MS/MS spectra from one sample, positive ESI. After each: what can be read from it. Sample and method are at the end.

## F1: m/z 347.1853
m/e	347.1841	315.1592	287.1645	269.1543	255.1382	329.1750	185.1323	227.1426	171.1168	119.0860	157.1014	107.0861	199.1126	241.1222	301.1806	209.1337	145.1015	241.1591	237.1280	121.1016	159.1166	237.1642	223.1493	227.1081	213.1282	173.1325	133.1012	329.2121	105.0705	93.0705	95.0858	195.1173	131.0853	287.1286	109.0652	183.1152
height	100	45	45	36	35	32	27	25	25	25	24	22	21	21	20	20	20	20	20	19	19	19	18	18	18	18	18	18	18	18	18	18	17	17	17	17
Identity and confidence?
Unknown. Elutes at 592 s.

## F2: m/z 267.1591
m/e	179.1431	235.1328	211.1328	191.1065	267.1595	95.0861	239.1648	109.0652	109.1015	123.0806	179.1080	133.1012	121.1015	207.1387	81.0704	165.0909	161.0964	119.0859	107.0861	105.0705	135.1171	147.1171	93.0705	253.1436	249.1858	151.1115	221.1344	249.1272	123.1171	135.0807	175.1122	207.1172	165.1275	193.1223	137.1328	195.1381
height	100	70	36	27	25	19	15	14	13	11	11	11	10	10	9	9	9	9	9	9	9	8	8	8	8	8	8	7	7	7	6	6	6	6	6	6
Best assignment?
Composition C15H23O4+; not identified further. Elutes at 597 s.
Assigned peaks: 81.0704: C6H9+; 93.0705: C7H9+; 95.0861: C7H11+; 105.0705: C8H9+; 107.0861: C8H11+; 109.0652: C7H9O+; 109.1015: C8H13+; 119.0859: C9H11+; 121.1015: C9H13+; 123.0806: C8H11O+; 123.1171: C9H15+; 133.1012: C10H13+; 135.0807: C9H11O+; 135.1171: C10H15+; 137.1328: C10H17+; 147.1171: C11H15+; 151.1115: C10H15O+; 161.0964: C11H13O+; 165.0909: C10H13O2+; 165.1275: C11H17O+; 175.1122: C12H15O+; 179.1080: C11H15O2+; 179.1431: C12H19O+; 191.1065: C12H15O2+; 193.1223: C12H17O2+; 195.1381: C12H19O2+; 207.1387: C13H19O2+; 211.1328: C12H19O3+; 235.1328: C14H19O3+; 239.1648: C14H23O3+; 253.1436: C14H21O4+; 267.1595: C15H23O4+ (precursor)

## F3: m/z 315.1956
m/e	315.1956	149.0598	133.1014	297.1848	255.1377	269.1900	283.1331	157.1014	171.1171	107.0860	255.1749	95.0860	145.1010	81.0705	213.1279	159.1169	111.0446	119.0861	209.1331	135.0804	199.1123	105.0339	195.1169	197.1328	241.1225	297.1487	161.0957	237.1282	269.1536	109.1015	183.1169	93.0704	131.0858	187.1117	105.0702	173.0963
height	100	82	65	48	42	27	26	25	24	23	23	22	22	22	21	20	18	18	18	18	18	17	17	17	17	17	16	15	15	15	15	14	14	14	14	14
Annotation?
Composition C20H27O3+; not identified further. Elutes at 597 s.
Assigned peaks: 81.0705: C6H9+; 93.0704: C7H9+; 95.0860: C7H11+; 105.0339: C7H5O+; 105.0702: C8H9+; 107.0860: C8H11+; 109.1015: C8H13+; 111.0446: C6H7O2+; 119.0861: C9H11+; 131.0858: C10H11+; 133.1014: C10H13+; 135.0804: C9H11O+; 145.1010: C11H13+; 149.0598: C9H9O2+; 157.1014: C12H13+; 159.1169: C12H15+; 161.0957: C11H13O+; 171.1171: C13H15+; 183.1169: C14H15+; 187.1117: C13H15O+; 195.1169: C15H15+; 197.1328: C15H17+; 199.1123: C14H15O+; 209.1331: C16H17+; 213.1279: C15H17O+; 237.1282: C17H17O+; 241.1225: C16H17O2+; 255.1749: C18H23O+; 269.1536: C18H21O2+; 269.1900: C19H25O+; 297.1848: C20H25O2+; 315.1956: C20H27O3+ (precursor)

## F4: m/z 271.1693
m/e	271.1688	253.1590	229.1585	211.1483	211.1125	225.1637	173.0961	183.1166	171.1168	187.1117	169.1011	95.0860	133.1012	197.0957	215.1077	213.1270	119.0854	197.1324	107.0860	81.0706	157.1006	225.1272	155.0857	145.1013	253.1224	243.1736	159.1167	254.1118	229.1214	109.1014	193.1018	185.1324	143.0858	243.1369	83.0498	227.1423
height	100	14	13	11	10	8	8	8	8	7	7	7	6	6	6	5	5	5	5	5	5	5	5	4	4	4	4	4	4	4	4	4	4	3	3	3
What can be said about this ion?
Composition C18H23O2+; not identified further. Elutes at 599 s.
Assigned peaks: 81.0706: C6H9+; 83.0498: C5H7O+; 95.0860: C7H11+; 107.0860: C8H11+; 109.1014: C8H13+; 119.0854: C9H11+; 133.1012: C10H13+; 143.0858: C11H11+; 145.1013: C11H13+; 155.0857: C12H11+; 157.1006: C12H13+; 159.1167: C12H15+; 169.1011: C13H13+; 171.1168: C13H15+; 183.1166: C14H15+; 185.1324: C14H17+; 187.1117: C13H15O+; 193.1018: C15H13+; 197.0957: C14H13O+; 197.1324: C15H17+; 211.1125: C15H15O+; 211.1483: C16H19+; 213.1270: C15H17O+; 215.1077: C14H15O2+; 225.1272: C16H17O+; 225.1637: C17H21+; 229.1585: C16H21O+; 253.1590: C18H21O+; 271.1688: C18H23O2+ (precursor)

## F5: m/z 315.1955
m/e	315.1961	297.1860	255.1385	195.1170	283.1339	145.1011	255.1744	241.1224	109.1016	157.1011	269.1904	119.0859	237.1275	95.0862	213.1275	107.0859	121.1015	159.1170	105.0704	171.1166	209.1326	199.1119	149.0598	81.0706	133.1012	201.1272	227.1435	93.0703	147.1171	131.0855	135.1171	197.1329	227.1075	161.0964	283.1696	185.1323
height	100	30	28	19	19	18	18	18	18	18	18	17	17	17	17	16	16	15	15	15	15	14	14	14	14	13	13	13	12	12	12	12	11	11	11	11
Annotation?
Composition C20H27O3+; not identified further. Elutes at 603 s.
Assigned peaks: 81.0706: C6H9+; 93.0703: C7H9+; 95.0862: C7H11+; 105.0704: C8H9+; 107.0859: C8H11+; 109.1016: C8H13+; 119.0859: C9H11+; 121.1015: C9H13+; 131.0855: C10H11+; 133.1012: C10H13+; 135.1171: C10H15+; 145.1011: C11H13+; 147.1171: C11H15+; 149.0598: C9H9O2+; 157.1011: C12H13+; 159.1170: C12H15+; 161.0964: C11H13O+; 171.1166: C13H15+; 185.1323: C14H17+; 195.1170: C15H15+; 197.1329: C15H17+; 199.1119: C14H15O+; 201.1272: C14H17O+; 209.1326: C16H17+; 213.1275: C15H17O+; 227.1075: C15H15O2+; 227.1435: C16H19O+; 237.1275: C17H17O+; 241.1224: C16H17O2+; 255.1385: C17H19O2+; 255.1744: C18H23O+; 269.1904: C19H25O+; 283.1696: C19H23O2+; 297.1860: C20H25O2+; 315.1961: C20H27O3+ (precursor)

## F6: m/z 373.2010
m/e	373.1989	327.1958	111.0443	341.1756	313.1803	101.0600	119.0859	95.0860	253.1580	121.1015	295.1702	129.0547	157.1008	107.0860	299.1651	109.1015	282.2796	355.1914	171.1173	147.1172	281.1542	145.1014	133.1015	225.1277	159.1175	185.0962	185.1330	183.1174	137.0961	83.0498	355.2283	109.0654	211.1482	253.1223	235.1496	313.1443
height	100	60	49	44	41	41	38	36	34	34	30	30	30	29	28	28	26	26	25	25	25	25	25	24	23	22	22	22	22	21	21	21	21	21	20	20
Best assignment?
No annotation. Elutes at 604 s.

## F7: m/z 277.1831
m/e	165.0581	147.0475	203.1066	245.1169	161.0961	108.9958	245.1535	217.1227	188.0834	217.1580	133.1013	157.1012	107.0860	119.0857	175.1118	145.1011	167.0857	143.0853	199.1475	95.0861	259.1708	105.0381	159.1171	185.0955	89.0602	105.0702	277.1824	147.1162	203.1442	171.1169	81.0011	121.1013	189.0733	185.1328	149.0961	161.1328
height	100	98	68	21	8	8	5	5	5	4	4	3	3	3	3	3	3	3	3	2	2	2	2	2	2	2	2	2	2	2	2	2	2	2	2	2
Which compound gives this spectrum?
No annotation. Elutes at 606 s.

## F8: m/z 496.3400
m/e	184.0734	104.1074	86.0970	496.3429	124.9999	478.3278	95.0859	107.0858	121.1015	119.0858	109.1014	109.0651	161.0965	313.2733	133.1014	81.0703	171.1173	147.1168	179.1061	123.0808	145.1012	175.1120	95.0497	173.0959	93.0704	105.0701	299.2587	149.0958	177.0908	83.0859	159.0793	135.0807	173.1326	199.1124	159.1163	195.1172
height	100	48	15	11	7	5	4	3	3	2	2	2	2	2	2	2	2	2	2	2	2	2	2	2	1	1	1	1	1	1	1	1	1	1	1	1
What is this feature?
LPC 16:0, C24H50NO7P, [M+H]+; lysophosphatidylcholine by its class-specific fragments. Elutes at 610 s.
Assigned peaks: 86.0970: C5H12N+; 104.1074: C5H14NO+; 124.9999: C2H6O4P+; 184.0734: C5H15NO4P+; 496.3429: C24H51NO7P+ (precursor)

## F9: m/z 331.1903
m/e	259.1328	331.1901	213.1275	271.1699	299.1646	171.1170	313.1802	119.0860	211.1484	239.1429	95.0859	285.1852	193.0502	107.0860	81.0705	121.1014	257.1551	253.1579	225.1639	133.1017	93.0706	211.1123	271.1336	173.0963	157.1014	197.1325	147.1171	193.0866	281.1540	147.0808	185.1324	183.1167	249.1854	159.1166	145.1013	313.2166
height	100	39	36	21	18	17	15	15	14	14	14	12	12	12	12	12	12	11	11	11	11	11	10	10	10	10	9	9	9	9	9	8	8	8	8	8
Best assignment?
Composition C20H27O4+; not identified further. Elutes at 612 s.
Assigned peaks: 81.0705: C6H9+; 93.0706: C7H9+; 95.0859: C7H11+; 107.0860: C8H11+; 119.0860: C9H11+; 121.1014: C9H13+; 133.1017: C10H13+; 145.1013: C11H13+; 147.0808: C10H11O+; 147.1171: C11H15+; 157.1014: C12H13+; 159.1166: C12H15+; 171.1170: C13H15+; 183.1167: C14H15+; 185.1324: C14H17+; 193.0502: C10H9O4+; 193.0866: C11H13O3+; 197.1325: C15H17+; 211.1123: C15H15O+; 211.1484: C16H19+; 213.1275: C15H17O+; 225.1639: C17H21+; 239.1429: C17H19O+; 249.1854: C16H25O2+; 257.1551: C17H21O2+; 259.1328: C16H19O3+; 271.1336: C17H19O3+; 271.1699: C18H23O2+; 281.1540: C19H21O2+; 285.1852: C19H25O2+; 299.1646: C19H23O3+; 313.1802: C20H25O3+; 331.1901: C20H27O4+ (precursor)

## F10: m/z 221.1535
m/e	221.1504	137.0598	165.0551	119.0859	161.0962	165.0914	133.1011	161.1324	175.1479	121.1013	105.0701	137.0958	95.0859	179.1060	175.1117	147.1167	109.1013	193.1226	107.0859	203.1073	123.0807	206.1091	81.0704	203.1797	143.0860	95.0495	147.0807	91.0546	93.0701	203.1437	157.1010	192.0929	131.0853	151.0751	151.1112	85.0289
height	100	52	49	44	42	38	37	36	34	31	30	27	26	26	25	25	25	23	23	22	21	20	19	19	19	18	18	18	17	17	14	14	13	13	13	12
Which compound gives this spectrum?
Composition C14H21O2+; not identified further. Elutes at 614 s.
Assigned peaks: 81.0704: C6H9+; 85.0289: C4H5O2+; 91.0546: C7H7+; 93.0701: C7H9+; 95.0495: C6H7O+; 95.0859: C7H11+; 105.0701: C8H9+; 107.0859: C8H11+; 109.1013: C8H13+; 119.0859: C9H11+; 121.1013: C9H13+; 123.0807: C8H11O+; 131.0853: C10H11+; 133.1011: C10H13+; 137.0598: C8H9O2+; 137.0958: C9H13O+; 143.0860: C11H11+; 147.0807: C10H11O+; 147.1167: C11H15+; 151.0751: C9H11O2+; 151.1112: C10H15O+; 157.1010: C12H13+; 161.0962: C11H13O+; 161.1324: C12H17+; 165.0914: C10H13O2+; 175.1117: C12H15O+; 175.1479: C13H19+; 193.1226: C12H17O2+; 203.1437: C14H19O+

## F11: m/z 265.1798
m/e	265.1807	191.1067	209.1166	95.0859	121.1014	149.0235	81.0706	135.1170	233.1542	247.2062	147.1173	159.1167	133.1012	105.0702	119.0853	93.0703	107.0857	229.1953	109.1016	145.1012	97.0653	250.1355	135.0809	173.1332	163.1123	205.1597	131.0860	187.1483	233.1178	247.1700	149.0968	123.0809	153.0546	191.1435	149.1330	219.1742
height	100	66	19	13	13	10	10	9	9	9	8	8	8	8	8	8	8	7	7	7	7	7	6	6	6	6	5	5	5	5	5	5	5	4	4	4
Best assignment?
Composition C16H25O3+; not identified further. Elutes at 616 s.
Assigned peaks: 81.0706: C6H9+; 93.0703: C7H9+; 95.0859: C7H11+; 97.0653: C6H9O+; 105.0702: C8H9+; 107.0857: C8H11+; 109.1016: C8H13+; 119.0853: C9H11+; 121.1014: C9H13+; 123.0809: C8H11O+; 131.0860: C10H11+; 133.1012: C10H13+; 135.0809: C9H11O+; 135.1170: C10H15+; 145.1012: C11H13+; 147.1173: C11H15+; 149.0968: C10H13O+; 149.1330: C11H17+; 153.0546: C8H9O3+; 159.1167: C12H15+; 163.1123: C11H15O+; 173.1332: C13H17+; 187.1483: C14H19+; 191.1067: C12H15O2+; 191.1435: C13H19O+; 205.1597: C14H21O+; 219.1742: C15H23O+; 233.1542: C15H21O2+; 247.1700: C16H23O2+; 265.1807: C16H25O3+ (precursor)

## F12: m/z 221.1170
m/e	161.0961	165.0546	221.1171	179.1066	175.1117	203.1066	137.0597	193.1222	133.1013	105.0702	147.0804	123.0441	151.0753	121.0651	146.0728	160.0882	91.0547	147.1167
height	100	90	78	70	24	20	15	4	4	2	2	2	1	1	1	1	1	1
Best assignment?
Composition C13H17O3+; not identified further. Elutes at 620 s.
Assigned peaks: 137.0597: C8H9O2+; 161.0961: C11H13O+; 165.0546: C9H9O3+; 175.1117: C12H15O+; 179.1066: C11H15O2+; 203.1066: C13H15O2+; 221.1171: C13H17O3+ (precursor)

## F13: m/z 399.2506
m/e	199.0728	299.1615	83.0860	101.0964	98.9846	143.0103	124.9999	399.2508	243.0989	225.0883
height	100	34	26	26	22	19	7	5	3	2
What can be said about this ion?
Tri(butoxyethyl)phosphate, CCCCOCCOP(=O)(OCCOCCCC)OCCOCCCC; C18H39O7P, [M+H]+. No standard was run. Class: Organic phosphoric acids and derivatives. Elutes at 623 s.
Assigned peaks: 83.0860: C6H11+; 98.9846: H4O4P+; 101.0964: C6H13O+ (*CCOCCCC); 124.9999: C2H6O4P+; 143.0103: C2H8O5P+; 199.0728: C6H16O5P+; 399.2508: C18H40O7P+ (precursor)
Ranked candidates for C18H39O7P [M+H]+: 90% Tri(butoxyethyl)phosphate, CCCCOCCOP(=O)(OCCOCCCC)OCCOCCCC; 10% not listed

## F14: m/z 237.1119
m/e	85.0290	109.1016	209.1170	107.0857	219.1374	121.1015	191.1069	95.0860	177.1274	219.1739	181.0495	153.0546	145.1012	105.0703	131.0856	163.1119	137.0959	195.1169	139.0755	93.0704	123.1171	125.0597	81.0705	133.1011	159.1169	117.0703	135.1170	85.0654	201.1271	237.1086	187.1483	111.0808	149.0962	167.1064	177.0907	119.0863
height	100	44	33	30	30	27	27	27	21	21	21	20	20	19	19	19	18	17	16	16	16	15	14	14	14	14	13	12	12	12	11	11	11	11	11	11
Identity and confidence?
Composition C13H17O4+; not identified further. Possibly formed in the source. Elutes at 626 s.
Assigned peaks: 81.0705: C6H9+; 85.0290: C4H5O2+; 85.0654: C5H9O+; 93.0704: C7H9+; 95.0860: C7H11+; 105.0703: C8H9+; 107.0857: C8H11+; 109.1016: C8H13+; 111.0808: C7H11O+; 117.0703: C9H9+; 119.0863: C9H11+; 121.1015: C9H13+; 123.1171: C9H15+; 125.0597: C7H9O2+; 131.0856: C10H11+; 133.1011: C10H13+; 135.1170: C10H15+; 137.0959: C9H13O+; 139.0755: C8H11O2+; 145.1012: C11H13+; 149.0962: C10H13O+; 153.0546: C8H9O3+; 159.1169: C12H15+; 163.1119: C11H15O+; 167.1064: C10H15O2+; 177.0907: C11H13O2+; 181.0495: C9H9O4+; 191.1069: C12H15O2+; 209.1170: C12H17O3+

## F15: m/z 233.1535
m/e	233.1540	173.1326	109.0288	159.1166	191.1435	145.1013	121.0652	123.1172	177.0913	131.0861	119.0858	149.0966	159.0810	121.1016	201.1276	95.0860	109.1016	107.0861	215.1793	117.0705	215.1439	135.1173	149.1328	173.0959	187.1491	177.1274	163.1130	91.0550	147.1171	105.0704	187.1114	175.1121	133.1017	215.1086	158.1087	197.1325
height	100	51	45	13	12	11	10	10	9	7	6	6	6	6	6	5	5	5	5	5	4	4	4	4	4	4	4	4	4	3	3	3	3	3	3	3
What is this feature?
Composition C15H21O2+; not identified further. Elutes at 629 s.
Assigned peaks: 91.0550: C7H7+; 95.0860: C7H11+; 105.0704: C8H9+; 107.0861: C8H11+; 109.0288: C6H5O2+; 109.1016: C8H13+; 117.0705: C9H9+; 119.0858: C9H11+; 121.0652: C8H9O+; 121.1016: C9H13+; 123.1172: C9H15+; 131.0861: C10H11+; 133.1017: C10H13+; 135.1173: C10H15+; 145.1013: C11H13+; 147.1171: C11H15+; 149.0966: C10H13O+; 149.1328: C11H17+; 159.0810: C11H11O+; 159.1166: C12H15+; 163.1130: C11H15O+; 173.1326: C13H17+; 175.1121: C12H15O+; 177.0913: C11H13O2+; 177.1274: C12H17O+; 187.1114: C13H15O+; 187.1491: C14H19+; 191.1435: C13H19O+; 197.1325: C15H17+; 201.1276: C14H17O+; 215.1439: C15H19O+; 233.1540: C15H21O2+ (precursor)

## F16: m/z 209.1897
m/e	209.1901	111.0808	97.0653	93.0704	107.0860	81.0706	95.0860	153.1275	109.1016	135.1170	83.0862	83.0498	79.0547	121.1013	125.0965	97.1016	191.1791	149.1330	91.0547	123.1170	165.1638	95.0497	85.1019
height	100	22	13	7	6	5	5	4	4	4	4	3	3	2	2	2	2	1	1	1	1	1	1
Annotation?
Composition C14H25O+; not identified further. Elutes at 643 s.
Assigned peaks: 79.0547: C6H7+; 81.0706: C6H9+; 83.0498: C5H7O+; 83.0862: C6H11+; 91.0547: C7H7+; 93.0704: C7H9+; 95.0860: C7H11+; 97.0653: C6H9O+; 97.1016: C7H13+; 107.0860: C8H11+; 109.1016: C8H13+; 111.0808: C7H11O+; 121.1013: C9H13+; 125.0965: C8H13O+; 135.1170: C10H15+; 149.1330: C11H17+; 153.1275: C10H17O+; 191.1791: C14H23+; 209.1901: C14H25O+ (precursor)

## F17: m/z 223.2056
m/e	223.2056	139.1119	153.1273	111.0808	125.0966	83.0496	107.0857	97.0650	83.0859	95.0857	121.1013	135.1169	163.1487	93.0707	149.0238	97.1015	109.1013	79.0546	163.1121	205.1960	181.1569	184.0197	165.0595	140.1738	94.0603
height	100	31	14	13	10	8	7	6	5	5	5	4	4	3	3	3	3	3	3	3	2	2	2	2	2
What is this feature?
C15H27O+; most likely C15H26O as [M+H]+. No structure assigned. Elutes at 644 s.
Assigned peaks: 79.0546: C6H7+; 83.0496: C5H7O+; 83.0859: C6H11+; 93.0707: C7H9+; 95.0857: C7H11+; 97.0650: C6H9O+; 97.1015: C7H13+; 107.0857: C8H11+; 109.1013: C8H13+; 111.0808: C7H11O+; 121.1013: C9H13+; 125.0966: C8H13O+; 135.1169: C10H15+; 139.1119: C9H15O+; 153.1273: C10H17O+; 163.1487: C12H19+; 205.1960: C15H25+; 223.2056: C15H27O+ (precursor)

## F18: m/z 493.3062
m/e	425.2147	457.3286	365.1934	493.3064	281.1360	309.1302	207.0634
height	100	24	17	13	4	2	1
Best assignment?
Unassigned. Elutes at 644 s.

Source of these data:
Source given for the study: environmental samples
Instrument: Q Exactive
Preparation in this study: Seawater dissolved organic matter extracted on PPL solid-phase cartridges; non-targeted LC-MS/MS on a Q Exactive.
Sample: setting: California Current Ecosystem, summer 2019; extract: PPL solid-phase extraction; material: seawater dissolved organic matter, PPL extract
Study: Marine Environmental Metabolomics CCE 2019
